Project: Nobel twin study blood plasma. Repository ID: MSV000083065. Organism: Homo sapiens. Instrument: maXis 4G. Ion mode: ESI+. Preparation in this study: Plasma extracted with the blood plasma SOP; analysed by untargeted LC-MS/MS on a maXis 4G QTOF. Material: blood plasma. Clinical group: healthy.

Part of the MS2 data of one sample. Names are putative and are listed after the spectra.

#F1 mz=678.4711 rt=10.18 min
>50%:
184.0740 [C5H15NO4P+]
15-50%:
678.4704 [precursor]
4-15%:
124.9999 [C2H6O4P+] / 140.0672
<4%:
185.0766
#F2 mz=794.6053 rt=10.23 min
>50%:
184.0740 [C5H15NO4P+]
15-50%:
794.6071 [precursor]
4-15%:
124.9996 [C2H6O4P+] / 185.0755
<4%:
86.0961
#F3 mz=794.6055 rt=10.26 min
>50%:
184.0733 [C5H15NO4P+]
15-50%:
794.6069 [precursor]
4-15%:
124.9990 [C2H6O4P+] / 185.0755
<4%:
86.0958
#F4 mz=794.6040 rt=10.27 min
>50%:
184.0735 [C5H15NO4P+]
15-50%:
794.6085 [precursor]
4-15%:
125.0002 [C2H6O4P+] / 185.0764
<4%:
86.0970
#F5 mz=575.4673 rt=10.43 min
>50%:
575.4663 [precursor]
15-50%:
279.2328 [C18H31O2+]
4-15%:
139.1124 [C9H15O+] / 557.4579 [C36H61O4+ loss of H2O] / 147.1160 [C11H15+] / 81.0703 [C6H9+] / 461.3646 [C29H49O4+] / 95.0858 [C7H11+] / 419.3532 [C27H47O3+] / 558.4631 / 119.0855 [C9H11+] / 573.4038 / 165.1280 [C11H17O+] / 121.1030 / 462.3702 / 280.2307 / 137.1337
<4%:
173.1331 [C13H17+] / 171.1028 / 261.2228 / 159.1189 / 151.1463
#F6 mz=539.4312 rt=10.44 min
>50%:
521.4202 [C32H57O5+ loss of H2O] / 503.4095 [C32H55O4+ loss of 2 H2O]
15-50%:
522.4284 [C32H58O5+•] / 504.4139 / 537.4158 / 391.3575 [C26H47O2+] / 467.3875 [C32H51O2+ loss of H8O4] / 223.1681 / 519.4070 / 101.0603 [C5H9O2+] / 379.2843 [C23H39O4+] / 81.0697 [C6H9+] / 485.4047 / 161.1336 [C12H17+] / 121.1010 [C9H13+] / 343.2636 / 392.3620 / 123.1175 [C9H15+]
4-15%:
175.1489 [C13H19+] / 129.0553 [C6H9O3+] / 279.2297 / 405.3735 [C27H49O2+]
#F7 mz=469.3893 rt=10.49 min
>50%:
415.3581 [C28H47O2+ loss of 3 H2O] / 433.3668 [C28H49O3+ loss of 2 H2O]
15-50%:
147.1177 [C11H15+] / 121.1009 [C9H13+] / 416.3546 / 431.3503 / 81.0693 [C6H9+] / 279.2321 [C18H31O2+] / 413.3417 / 163.1457 / 291.2355 / 449.3626 / 135.1176 [C10H15+] / 407.3542 [C26H47O3+ loss of C2H6O2] / 123.1162 [C9H15+] / 434.3705 / 408.3596 / 245.2263 [C18H29+] / 397.3469 [C28H45O+ loss of H8O4] / 403.3567 [C27H47O2+ loss of CH6O3] / 435.3699 / 405.3738 [C27H49O2+ loss of CH2O2 + H2O]
#F8 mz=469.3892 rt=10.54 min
>50%:
433.3678 [C28H49O3+ loss of 2 H2O] / 415.3587 [C28H47O2+ loss of 3 H2O]
15-50%:
416.3635 / 434.3715 / 349.3458 [C24H45O+] / 85.0285 [C4H5O2+]
4-15%:
291.2315 / 469.3898 [precursor] / 367.3603 / 123.1172 [C9H15+] / 397.3473 [C28H45O+ loss of H8O4] / 97.1013 [C7H13+] / 263.2350 / 119.0864 [C9H11+] / 95.0848 [C7H11+] / 147.1157 / 451.3767 [C28H51O4+ loss of H2O] / 109.1016 [C8H13+] / 103.0389 [C4H7O3+] / 153.1275 [C10H17O+] / 133.1024 / 163.1469
#F9 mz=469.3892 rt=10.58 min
>50%:
433.3686 [C28H49O3+ loss of 2 H2O] / 415.3573 [C28H47O2+ loss of 3 H2O]
15-50%:
291.2329 / 85.0283 [C4H5O2+] / 434.3712 / 367.3605 / 416.3607 / 349.3453 [C24H45O+] / 263.2379 [C18H31O+] / 469.3914 [precursor]
4-15%:
397.3483 [C28H45O+ loss of H8O4] / 405.3745 [C27H49O2+ loss of CH2O2 + H2O] / 81.0689 / 103.0391 [C4H7O3+] / 83.0850 [C6H11+] / 149.1341 / 111.1165 [C8H15+] / 451.3768 [C28H51O4+ loss of H2O] / 241.2172 [C15H29O2+] / 135.1174 [C10H15+] / 95.0861 [C7H11+] / 309.2447
#F10 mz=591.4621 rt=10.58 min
>50%:
573.4503 [C36H61O5+ loss of H2O] / 277.2172 [C18H29O2+] / 555.4451
15-50%:
279.2313 [C18H31O2+] / 591.4601 [precursor] / 575.4689 / 589.4500 / 81.0701 [C6H9+] / 588.4360 / 557.4572 / 574.4537 / 556.4440 / 109.1006 [C8H13+] / 95.0863 [C7H11+] / 571.4368 / 125.0960 [C8H13O+] / 435.3508 / 119.0858 [C9H11+]
4-15%:
401.3423 [C27H45O2+] / 559.4735 / 104.1104 / 97.1016 [C7H13+]
#F11 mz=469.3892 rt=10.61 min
>50%:
433.3689 [C28H49O3+ loss of 2 H2O] / 415.3579 [C28H47O2+ loss of 3 H2O]
15-50%:
291.2328 / 434.3723 / 416.3615 / 367.3579 [C24H47O2+] / 85.0285 [C4H5O2+] / 349.3468 [C24H45O+]
4-15%:
469.3902 [precursor] / 103.0391 [C4H7O3+] / 309.2427 [C19H33O3+] / 263.2384 [C18H31O+] / 397.3489 / 97.1016 [C7H13+] / 451.3769 [C28H51O4+ loss of H2O] / 368.3629 / 149.1320 [C11H17+] / 153.1272 [C10H17O+] / 95.0864 [C7H11+] / 292.2363 / 109.1010 [C8H13+] / 81.0700 [C6H9+]
#F12 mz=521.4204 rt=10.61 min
>50%:
521.4225 [precursor] / 503.4106 [C32H55O4+ loss of H2O]
15-50%:
501.3936 / 391.3584 [C26H47O2+] / 504.4152 / 223.1687 [C14H23O2+] / 111.0443 [C6H7O2+] / 101.0598 [C5H9O2+] / 129.0549 [C6H9O3+] / 95.0848 [C7H11+] / 375.3627 [C26H47O+] / 485.4021 / 97.1009 [C7H13+] / 263.2384 [C18H31O+] / 405.3720 [C27H49O2+] / 163.1495
4-15%:
119.0858 [C9H11+] / 121.1017 [C9H13+] / 467.3843 / 161.1329 [C12H17+] / 221.1555 / 83.0849 [C6H11+]
#F13 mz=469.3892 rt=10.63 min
>50%:
433.3685 [C28H49O3+ loss of 2 H2O] / 415.3584 [C28H47O2+ loss of 3 H2O]
15-50%:
291.2328 / 416.3610 / 434.3719 / 367.3576 [C24H47O2+] / 85.0284 [C4H5O2+] / 349.3477 [C24H45O+]
4-15%:
397.3482 [C28H45O+ loss of H8O4] / 103.0390 [C4H7O3+] / 309.2435 [C19H33O3+] / 469.3897 [precursor] / 83.0861 [C6H11+] / 292.2355 / 451.3791 [C28H51O4+ loss of H2O] / 263.2381 [C18H31O+] / 97.1012 [C7H13+] / 133.1014 [C10H13+] / 135.1161 [C10H15+] / 95.0849 [C7H11+] / 153.1278 [C10H17O+] / 109.1013 [C8H13+]
#F14 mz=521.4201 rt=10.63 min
>50%:
521.4217 [precursor] / 503.4108 [C32H55O4+ loss of H2O] / 501.3934
15-50%:
223.1688 [C14H23O2+] / 504.4176 [C32H56O4+•] / 485.4000 [C32H53O3+ loss of 2 H2O] / 391.3618 / 101.0596 [C5H9O2+] / 403.3569 [C27H47O2+] / 184.0736 [C9H12O4+•] / 111.0450 [C6H7O2+] / 405.3697 / 99.0445 [C5H7O2+] / 483.3844 / 97.1002 / 467.3905 [C32H51O2+ loss of 3 H2O] / 93.0698 [C7H9+] / 175.1499
4-15%:
263.2390 / 129.0558 / 465.3818 / 109.1007 [C8H13+]
#F15 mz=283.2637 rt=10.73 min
>50%:
247.2416 [C18H31+ loss of 2 H2O] / 265.2560 / 97.1013 [C7H13+] / 95.0865 [C7H11+]
15-50%:
163.1483 / 181.1605 / 135.1156 / 81.0700 [C6H9+] / 85.1009 [C6H13+] / 149.1317 [C11H17+] / 83.0861 [C6H11+] / 121.1013 [C9H13+] / 125.0962 [C8H13O+] / 139.1117 [C9H15O+] / 167.1433 [C11H19O+] / 109.1012 [C8H13+] / 93.0704 [C7H9+] / 177.1648 / 129.0919 [C7H13O2+] / 107.0868 / 123.1167 [C9H15+] / 153.1272 [C10H17O+]
#F16 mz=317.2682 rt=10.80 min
>50%:
299.2586 [C18H35O3+ loss of H2O] / 281.2467 [C18H33O2+ loss of 2 H2O] / 109.1019 [C8H13+] / 263.2371 [C18H31O+ loss of 3 H2O] / 81.0704 [C6H9+] / 97.1015 [C7H13+]
15-50%:
95.0863 [C7H11+] / 245.2236 / 119.0865 [C9H11+] / 123.1164 [C9H15+] / 155.1450 / 179.1440 / 285.2230 / 125.1328 [C9H17+] / 147.1167 [C11H15+] / 253.2498 / 133.1031 / 165.1590 / 135.1185 / 161.1280 / 165.1275 [C11H17O+] / 121.1014 [C9H13+]
#F17 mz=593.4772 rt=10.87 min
>50%:
279.2313 [C18H31O2+] / 557.4570 [C36H61O4+ loss of 2 H2O] / 575.4672 [C36H63O5+ loss of H2O] / 573.4508
15-50%:
95.0854 [C7H11+] / 389.3446 / 81.0697 [C6H9+] / 277.2167 [C18H29O2+] / 109.1009 [C8H13+] / 558.4591 / 121.1007 [C9H13+] / 435.3489 [C27H47O4+] / 576.4714 / 591.4602 / 280.2348 / 203.1258 / 559.4647 / 93.0689 / 590.4501 / 403.3521 / 574.4545 / 391.3572 [C26H47O2+]
#F18 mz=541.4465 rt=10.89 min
>50%:
523.4341 [C32H59O5+ loss of H2O] / 299.2577 [C18H35O3+]
15-50%:
505.4270 [C32H57O4+ loss of 2 H2O] / 524.4485 / 281.2478 [C18H33O2+] / 521.4223 / 123.1167 [C9H15+] / 225.1861 [C14H25O2+] / 506.4320 [C32H58O4+•] / 207.1754 [C14H23O+] / 129.0554 [C6H9O3+] / 263.2396 / 101.0601 [C5H9O2+] / 469.4088 / 95.0860 [C7H11+] / 149.1339 / 111.0433 [C6H7O2+]
4-15%:
345.2790 / 97.1016 [C7H13+] / 133.1033 / 487.4211 / 125.1322 [C9H17+]
#F19 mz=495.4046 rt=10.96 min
>50%:
477.3966 [C30H53O4+ loss of H2O]
15-50%:
441.3710 [C30H49O2+ loss of 3 H2O] / 459.3838 [C30H51O3+ loss of 2 H2O] / 317.2473 / 478.3970 / 431.3885 [C29H51O2+ loss of CH2O2 + H2O] / 97.1011 [C7H13+] / 147.1169 [C11H15+] / 95.0838
4-15%:
81.0706 [C6H9+] / 111.1164 [C8H15+] / 495.3991 [precursor] / 475.3778 / 184.0732 [C9H12O4+•] / 335.2547 / 493.3841 / 393.3700 / 121.1020 [C9H13+] / 432.3956 [C29H52O2+•] / 179.1825 / 121.0646 [C8H9O+] / 375.3582
#F20 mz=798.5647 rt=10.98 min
>50%:
184.0735 [C5H15NO4P+]
15-50%:
780.5540 [C44H79NO8P+ loss of H2O] / 781.5579
4-15%:
796.6196 / 185.0766 / 124.9993 [C2H6O4P+]
<4%:
798.5695 [precursor] / 782.5611
#F21 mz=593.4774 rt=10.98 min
>50%:
575.4688 [C36H63O5+ loss of H2O] / 279.2320 [C18H31O2+] / 557.4587 [C36H61O4+ loss of 2 H2O] / 576.4706
15-50%:
558.4597 / 95.0846 / 277.2161 [C18H29O2+] / 401.3453 / 389.3466 / 590.4484 / 81.0700 [C6H9+] / 435.3497 / 573.4604 / 555.4429 / 123.1165 [C9H15+] / 147.1163 [C11H15+] / 461.3647 [C29H49O4+] / 121.1003 [C9H13+] / 391.1984 / 305.2480 [C20H33O2+] / 131.0857 [C10H11+] / 83.0857 [C6H11+]
#F22 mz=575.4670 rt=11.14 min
>50%:
575.4662 [precursor] / 557.4586 [C36H61O4+ loss of H2O] / 279.2333 [C18H31O2+]
15-50%:
558.4595 / 121.1016 [C9H13+] / 559.4769 / 573.4520 / 149.1336 [C11H17+] / 81.0710 / 555.4452 / 131.0872 / 95.0861 [C7H11+] / 97.1011 [C7H13+] / 461.3636 [C29H49O4+] / 137.1340 / 291.2349 / 147.1178 [C11H15+] / 389.3394 / 145.1006 [C11H13+]
4-15%:
402.3503 [C27H46O2+•] / 123.1140 / 280.2330
#F23 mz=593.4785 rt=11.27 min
>50%:
575.4698 [C36H63O5+ loss of H2O] / 577.4839 / 557.4578 [C36H61O4+ loss of 2 H2O] / 279.2327 [C18H31O2+]
15-50%:
559.4757 / 591.4589 / 576.4727 / 203.1289 [C10H19O4+] / 121.1005 [C9H13+] / 403.3582 [C27H47O2+] / 578.4866 / 558.4597 / 391.3594 / 95.0866 [C7H11+] / 593.4736 [precursor] / 435.3499 / 81.0703 [C6H9+] / 405.3751 [C27H49O2+]
4-15%:
573.4508 / 375.3651 / 97.1008 [C7H13+] / 109.1000
#F24 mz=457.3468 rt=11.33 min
>50%:
457.3474 [precursor]
15-50%:
298.2565 [C18H36NS+]
4-15%:
299.2597 / 240.2702 / 86.0972 [C5H12N+] / 440.3226 / 132.1009 / 116.0549
<4%:
140.1094 / 172.0804 / 264.2691 [C18H34N+] / 281.2312 [C18H33S+] / 95.0849 [C7H11+] / 411.3446 / 354.3474 / 238.2505 / 455.3289 / 412.3421 / 102.0375 [C4H8NS+] / 109.1002 / 355.3382 [C23H47S+] / 312.2754
#F25 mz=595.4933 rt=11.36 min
>50%:
577.4859 [C36H65O5+ loss of H2O] / 575.4667 / 559.4730 [C36H63O4+ loss of 2 H2O] / 557.4553 / 279.2328 [C18H31O2+]
15-50%:
403.3611 / 578.4866 / 391.3588 [C26H47O2+] / 560.4760 / 592.4702 / 576.4720 / 97.1014 [C7H13+] / 81.0697 [C6H9+] / 95.0856 [C7H11+] / 435.3492 [C27H47O4+] / 277.2168 [C18H29O2+] / 558.4639 [C36H62O4+•] / 121.1016 [C9H13+] / 593.4757 / 405.3731 [C27H49O2+] / 149.1321 [C11H17+] / 109.1010 [C8H13+]

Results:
F1 (678.4711): Ion formula C35H69NO9P+; adduct and structure open.
F2 (794.6053): [M+H]+ of PC O-38:5, C46H84NO7P (rule-based lipid annotation).
F3 (794.6055): Lipid: PC O-38:5 (C46H84NO7P, [M+H]+). Only the total of carbons and double bonds is known.
F4 (794.6040): Lipid: PC O-38:5 (C46H84NO7P, [M+H]+). Sum composition; the individual chains are not resolved.
F5 (575.4673): Best ion formula, uncertain: C36H63O5+.
F6 (539.4312): Ion formula C32H59O6+; adduct and structure open.
F7 (469.3893): Best ion formula, uncertain: C28H53O5+.
F8 (469.3892): Best ion formula, uncertain: C28H53O5+.
F9 (469.3892): Best ion formula, uncertain: C28H53O5+.
F10 (591.4621): Ion formula C36H63O6+; adduct and structure open.
Ranked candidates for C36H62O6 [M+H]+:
  0.14 CCCCCC1OC1CC=CCCCCCCC(C(=O)O)C(CCCCCCC=CCC1OC1CCCCC)C(=O)O
  0.86 not listed
F11 (469.3892): Best ion formula, uncertain: C28H53O5+.
F12 (521.4204): Best ion formula, uncertain: C32H57O5+.
F13 (469.3892): Best ion formula, uncertain: C28H53O5+.
F14 (521.4201): Best ion formula, uncertain: C32H57O5+.
F15 (283.2637): Ion formula C18H35O2+; adduct and structure open.
F16 (317.2682): Ion formula C18H37O4+; adduct and structure open.
Ranked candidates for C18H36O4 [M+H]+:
  0.07 9,10-Dihydroxystearic acid, CCCCCCCCC(O)C(O)CCCCCCCC(=O)O
  0.06 9,12-dihydroxy stearic acid, CCCCCCC(O)CCC(O)CCCCCCCC(=O)O
  0.05 5,8-dihydroxyoctadecanoic acid, CCCCCCCCCCC(O)CCC(O)CCCC(=O)O
  0.04 8,11-dihydroxyoctadecanoic acid, CCCCCCCC(O)CCC(O)CCCCCCC(=O)O
  0.78 not listed
F17 (593.4772): Ion formula C36H65O6+; adduct and structure open.
F18 (541.4465): Ion C32H61O6+, likely [M+H]+ of C32H60O6; structure open.
F19 (495.4046): Ion formula C30H55O5+; adduct and structure open.
F20 (798.5647): [M+H]+ of PC 36:4;O, C44H80NO9P.
F21 (593.4774): Ion formula C36H65O6+; adduct and structure open.
F22 (575.4670): Ion formula C36H63O5+; adduct and structure open.
F23 (593.4785): Ion formula C36H65O6+; adduct and structure open.
F24 (457.3468): Ion C25H49N2O3S+, likely [M+H]+ of C25H48N2O3S; structure open. Class: Carboxylic acids and derivatives.
F25 (595.4933): Best ion formula, uncertain: C36H67O6+.
